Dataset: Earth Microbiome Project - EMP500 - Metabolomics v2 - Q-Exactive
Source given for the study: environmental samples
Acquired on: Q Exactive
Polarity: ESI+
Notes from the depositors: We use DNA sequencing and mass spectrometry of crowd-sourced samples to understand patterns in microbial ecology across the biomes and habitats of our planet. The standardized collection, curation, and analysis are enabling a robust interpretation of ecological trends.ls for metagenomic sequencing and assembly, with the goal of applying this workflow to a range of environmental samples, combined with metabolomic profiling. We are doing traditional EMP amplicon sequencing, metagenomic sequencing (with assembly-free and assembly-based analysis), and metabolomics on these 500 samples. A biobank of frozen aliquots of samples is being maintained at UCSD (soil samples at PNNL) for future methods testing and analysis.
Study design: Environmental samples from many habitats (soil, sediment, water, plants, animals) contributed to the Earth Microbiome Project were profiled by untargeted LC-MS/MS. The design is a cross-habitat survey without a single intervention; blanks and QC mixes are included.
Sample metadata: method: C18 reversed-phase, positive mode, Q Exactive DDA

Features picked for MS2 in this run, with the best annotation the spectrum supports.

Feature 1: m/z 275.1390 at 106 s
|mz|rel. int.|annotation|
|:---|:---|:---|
|70.065|6.0|C4H8N+|
|84.081|4.8|C5H10N+|
|144.081|100.0|C10H10N+|
|156.081|5.3|C11H10N+|
|158.097|4.9|C11H12N+|
|168.992|5.6||
|185.107|21.0|C12H13N2+ (C3H6O3 lost)|
|246.113|13.5|C14H16NO3+ (CH3N lost)|
|258.113|13.7|C15H16NO3+ (NH3 lost)|
|275.140|16.9|precursor|
ID: Likely formula C15H18N2O3 ([M+H]+, ion C15H19N2O3+).

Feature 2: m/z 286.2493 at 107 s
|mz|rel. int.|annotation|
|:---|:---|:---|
|61.061|3.7||
|86.097|4.5|C5H12N+|
|114.092|31.4|C6H12NO+|
|116.071|10.4|C5H10NO2+|
|128.107|100.0|C7H14NO+|
|142.123|42.5|C8H16NO+|
|159.149|7.8|C8H19N2O+|
|243.024|3.8||
|286.249|73.9|precursor|
ID: Likely formula C15H31N3O2 ([M+H]+, ion C15H32N3O2+).

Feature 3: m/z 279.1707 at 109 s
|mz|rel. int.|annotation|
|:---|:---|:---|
|67.055|3.0|C5H7+|
|81.070|3.5|C6H9+|
|84.081|100.0|C5H10N+|
|95.086|4.8||
|101.108|2.9|C5H13N2+|
|105.070|39.3|C8H9+|
|112.076|3.6|C6H10NO+|
|129.102|97.1|C6H13N2O+|
|130.086|44.4|C6H12NO2+|
|133.065|2.3||
|147.113|26.2|C6H15N2O2+|
|149.023|2.1||
|216.138|8.1|C14H18NO+ (CH5NO2 lost)|
|243.149|6.3|C15H19N2O+ (2 H2O lost)|
|261.161|7.3|C15H21N2O2+ (H2O lost)|
|262.144|3.6|C15H20NO3+ (NH3 lost)|
|279.170|58.5|precursor|
ID: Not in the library, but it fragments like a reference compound (NCCCCC(NC(=O)Cc1ccccc1)C(=O)O) offset by +14.0157 = +CH2. So [M+H]+ of C15H22N2O3. Likely change: one more CH2 (methylated form or homolog).

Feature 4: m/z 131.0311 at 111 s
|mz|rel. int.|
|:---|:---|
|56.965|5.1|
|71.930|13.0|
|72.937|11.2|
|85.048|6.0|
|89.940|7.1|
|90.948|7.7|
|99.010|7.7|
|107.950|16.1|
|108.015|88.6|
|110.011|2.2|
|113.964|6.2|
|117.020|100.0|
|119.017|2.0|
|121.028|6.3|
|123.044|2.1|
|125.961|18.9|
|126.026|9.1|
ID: No annotation.

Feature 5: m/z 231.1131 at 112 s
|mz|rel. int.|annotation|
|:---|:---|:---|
|84.081|21.6|C5H10N+|
|114.055|2.4||
|130.065|2.1||
|144.081|100.0|C10H10N+ (C3H5NO2 lost)|
|146.097|40.9|C10H12N+ (C3H3NO2 lost)|
|158.096|11.7|C11H12N+ (C2H3NO2 lost)|
|160.076|2.1||
|168.081|2.9||
|170.096|10.2|C12H12N+ (CH3NO2 lost)|
|185.108|23.1|C12H13N2+ (CH2O2 lost)|
|186.092|2.4||
|187.123|7.9|C12H15N2+ (CO2 lost)|
|202.086|7.9|C12H12NO2+ (CH3N lost)|
|213.103|8.1|C13H13N2O+ (H2O lost)|
|214.087|6.5|C13H12NO2+ (NH3 lost)|
|231.113|29.7|precursor|
ID: Likely formula C13H14N2O2 ([M+H]+, ion C13H15N2O2+).

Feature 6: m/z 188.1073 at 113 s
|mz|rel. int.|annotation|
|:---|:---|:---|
|56.050|2.6|C3H6N+|
|72.081|3.5|C4H10N+|
|84.081|5.4|C5H10N+|
|86.096|7.1||
|87.100|5.4||
|91.054|2.8|C7H7+ (C5H7NO lost)|
|100.076|21.9|C5H10NO+ (C7H4 lost)|
|118.065|7.8|C8H8N+ (C4H6O lost)|
|140.070|2.4||
|142.066|3.7|C10H8N+ (C2H6O lost)|
|142.086|3.0||
|144.081|31.8|C10H10N+ (C2H4O lost)|
|145.065|7.2|C10H9O+ (C2H5N lost)|
|146.060|32.4|C9H8NO+ (C3H6 lost)|
|159.092|3.5||
|160.076|7.0|C10H10NO+ (C2H4 lost)|
|160.112|3.8|C11H14N+ (CO lost)|
|165.000|2.0||
|170.060|17.5||
|170.096|2.2|C12H12N+ (H2O lost)|
|171.157|4.5||
|188.107|100.0|precursor|
ID: Ion formula probably C12H14NO+.

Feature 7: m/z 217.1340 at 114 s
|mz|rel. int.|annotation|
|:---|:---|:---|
|58.066|6.5|C3H8N+|
|70.065|1.5||
|84.081|13.8|C5H10N+|
|84.960|3.8||
|118.065|2.7||
|132.044|3.8|C8H6NO+ (C5H11N lost)|
|132.081|5.2|C9H10N+ (C4H7NO lost)|
|144.044|2.3||
|144.081|8.1|C10H10N+ (C3H7NO lost)|
|157.076|3.0|C10H9N2+ (C3H8O lost)|
|160.076|72.3|C10H10NO+ (C3H7N lost)|
|170.956|2.5||
|172.971|3.9||
|198.951|16.4||
|199.087|6.2||
|217.134|100.0|precursor|
ID: Ion formula C13H17N2O+; adduct and structure open.

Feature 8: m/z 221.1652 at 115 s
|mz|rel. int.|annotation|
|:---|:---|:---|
|69.070|4.2|C5H9+|
|86.097|100.0|C5H12N+|
|91.054|21.9|C7H7+|
|103.123|7.7|C5H15N2+|
|120.081|12.7|C8H10N+|
|136.076|3.1||
|148.076|3.2||
|204.138|51.1|C13H18NO+ (NH3 lost)|
|221.165|75.8|precursor|
ID: Likely formula C13H20N2O ([M+H]+, ion C13H21N2O+). Class: Benzene and substituted derivatives.
Possible structures for C13H20N2O [M+H]+ (probability): N-(5-aminopentyl)-2-phenylacetamide, NCCCCCNC(=O)Cc1ccccc1 (in silico) 0.23; not listed 0.77
